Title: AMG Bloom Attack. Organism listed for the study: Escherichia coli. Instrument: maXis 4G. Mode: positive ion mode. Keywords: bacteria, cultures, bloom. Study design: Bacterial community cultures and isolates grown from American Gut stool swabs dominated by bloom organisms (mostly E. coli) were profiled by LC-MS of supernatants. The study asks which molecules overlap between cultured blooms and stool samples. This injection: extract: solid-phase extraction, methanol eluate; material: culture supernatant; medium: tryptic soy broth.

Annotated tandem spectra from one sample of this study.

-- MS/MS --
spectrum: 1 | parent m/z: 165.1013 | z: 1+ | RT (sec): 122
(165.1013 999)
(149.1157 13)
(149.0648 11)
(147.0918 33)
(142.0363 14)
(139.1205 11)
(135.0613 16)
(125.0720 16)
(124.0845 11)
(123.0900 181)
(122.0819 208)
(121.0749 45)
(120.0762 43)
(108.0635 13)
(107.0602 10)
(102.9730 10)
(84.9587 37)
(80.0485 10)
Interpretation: C9H13N2O+; most likely C9H12N2O as [M+H]+. No structure assigned. Class: Diazines.
Annotated peaks: 165.1013: precursor; 147.0918: C9H11N2+ (loss of H2O); 125.0720: C6H9N2O+ (loss of C3H4); 123.0900: C7H11N2+ (loss of C2H2O); 121.0749: C7H9N2+ (loss of C2H4O); 107.0602: C6H7N2+ (loss of C3H6O); 80.0485: C5H6N+ (loss of C4H7NO)

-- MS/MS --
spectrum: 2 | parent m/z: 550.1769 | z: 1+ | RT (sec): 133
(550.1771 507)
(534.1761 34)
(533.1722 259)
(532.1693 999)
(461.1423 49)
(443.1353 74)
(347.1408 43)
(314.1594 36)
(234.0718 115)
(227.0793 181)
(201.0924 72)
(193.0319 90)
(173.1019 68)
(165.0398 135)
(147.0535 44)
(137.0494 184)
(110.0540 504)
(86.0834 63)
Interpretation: Best formula C22H22F3N9O5 as [M+H]+; not identified further.
Annotated peaks: 550.1771: precursor; 532.1693: C22H21F3N9O4+ (loss of H2O); 137.0494: C7H6FN2+

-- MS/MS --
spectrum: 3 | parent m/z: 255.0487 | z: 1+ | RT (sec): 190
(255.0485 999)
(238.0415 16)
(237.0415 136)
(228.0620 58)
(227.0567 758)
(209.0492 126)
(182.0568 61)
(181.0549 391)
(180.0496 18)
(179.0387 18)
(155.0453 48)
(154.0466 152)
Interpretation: C9H11ClF3N2O+ fits the precursor and fragments; [M+H]+ of C9H10ClF3N2O. Structure not assigned.
Annotated peaks: 255.0485: precursor; 237.0415: C9H9ClF3N2+ (loss of H2O); 227.0567: C8H11ClF3N2+ (loss of CO); 181.0549: C6H11ClFN2O+ (loss of C3F2)

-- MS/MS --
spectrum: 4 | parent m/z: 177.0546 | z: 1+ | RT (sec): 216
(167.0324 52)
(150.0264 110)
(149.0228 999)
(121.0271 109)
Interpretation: Composition C10H9O3+; not identified further. Class: Benzene and substituted derivatives.
Annotated peaks: 149.0228: C8H5O3+ (loss of C2H4); 121.0271: C7H5O2+ (loss of C3H4O)

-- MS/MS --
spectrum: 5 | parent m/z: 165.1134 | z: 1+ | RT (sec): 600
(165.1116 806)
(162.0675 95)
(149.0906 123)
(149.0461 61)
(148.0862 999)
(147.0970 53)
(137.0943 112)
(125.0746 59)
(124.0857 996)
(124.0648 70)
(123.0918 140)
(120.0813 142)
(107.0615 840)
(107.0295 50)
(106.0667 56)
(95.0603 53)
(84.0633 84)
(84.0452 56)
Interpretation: Composition C8H13N4+; not identified further.
Annotated peaks: 165.1116: precursor; 148.0862: C8H10N3+ (loss of NH3); 124.0857: C6H10N3+ (loss of C2H3N); 123.0918: C7H11N2+ (loss of CH2N2); 107.0615: C6H7N2+ (loss of C2H6N2); 95.0603: C5H7N2+ (loss of C3H6N2)

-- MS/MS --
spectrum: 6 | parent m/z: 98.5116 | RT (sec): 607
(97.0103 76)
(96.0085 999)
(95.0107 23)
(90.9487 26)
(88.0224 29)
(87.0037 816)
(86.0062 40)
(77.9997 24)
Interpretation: Unknown.

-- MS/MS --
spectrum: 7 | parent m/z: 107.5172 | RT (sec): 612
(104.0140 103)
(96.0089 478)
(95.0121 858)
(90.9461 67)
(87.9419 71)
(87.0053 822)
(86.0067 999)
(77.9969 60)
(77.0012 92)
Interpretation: No confident match or formula.

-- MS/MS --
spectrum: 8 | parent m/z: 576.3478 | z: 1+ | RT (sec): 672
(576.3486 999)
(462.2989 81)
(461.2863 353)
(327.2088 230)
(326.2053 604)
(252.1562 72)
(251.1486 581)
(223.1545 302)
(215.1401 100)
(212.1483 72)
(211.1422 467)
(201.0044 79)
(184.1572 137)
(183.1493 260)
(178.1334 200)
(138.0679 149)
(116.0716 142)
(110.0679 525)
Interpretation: C28H46N7O6+; most likely C28H45N7O6 as [M+H]+. No structure assigned. Class: Polypeptides.
Annotated peaks: 576.3486: precursor; 215.1401: C10H19N2O3+; 183.1493: C10H19N2O+; 178.1334: C10H16N3+; 116.0716: C5H10NO2+
Ranked candidates for C28H45N7O6 [M+H]+: CC(C)CC(NC(=O)C1CCCN1C(=O)C(CC(C)C)NC(=O)C(N)Cc1cnc[nH]1)C(=O)N1CCCC1C(=O)O: 0.13; CCC(C)C(NC(=O)C1CCCN1C(=O)C(NC(=O)C(N)Cc1cnc[nH]1)C(C)CC)C(=O)N1CCCC1C(=O)O (in silico): 0.04; CCC(C)C(NC(=O)C(N)Cc1cnc[nH]1)C(=O)N1CCCC1C(=O)NC(CC(C)C)C(=O)N1CCCC1C(=O)O (in silico): 0.03; none of these: 0.80
